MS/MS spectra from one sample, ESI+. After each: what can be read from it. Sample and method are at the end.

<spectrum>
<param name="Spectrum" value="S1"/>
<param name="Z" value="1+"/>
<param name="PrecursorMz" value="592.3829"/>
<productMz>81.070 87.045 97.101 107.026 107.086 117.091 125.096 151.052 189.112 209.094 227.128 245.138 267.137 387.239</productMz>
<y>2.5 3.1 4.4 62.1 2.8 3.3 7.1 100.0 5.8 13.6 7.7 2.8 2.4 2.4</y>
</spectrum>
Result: Unknown. Observed at 310 s.

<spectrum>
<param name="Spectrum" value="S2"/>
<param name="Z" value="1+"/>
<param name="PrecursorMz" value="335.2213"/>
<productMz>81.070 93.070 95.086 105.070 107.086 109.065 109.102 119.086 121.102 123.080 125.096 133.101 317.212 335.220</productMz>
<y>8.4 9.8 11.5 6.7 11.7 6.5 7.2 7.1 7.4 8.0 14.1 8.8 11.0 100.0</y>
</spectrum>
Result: Unknown. Observed at 310 s.

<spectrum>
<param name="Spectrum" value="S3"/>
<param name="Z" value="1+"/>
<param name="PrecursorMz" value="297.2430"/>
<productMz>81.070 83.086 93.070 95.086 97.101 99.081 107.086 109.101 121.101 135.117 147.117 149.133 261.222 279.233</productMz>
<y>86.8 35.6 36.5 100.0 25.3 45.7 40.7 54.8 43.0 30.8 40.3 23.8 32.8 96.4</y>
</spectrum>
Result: Ion formula C18H33O3+; adduct and structure open. Observed at 312 s.

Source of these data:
Species named by the depositors: Homo sapiens
Instrument: Q Exactive
Extract: ethanol
Setting: house
Material: surface swab
Title: Homechem LCMS data
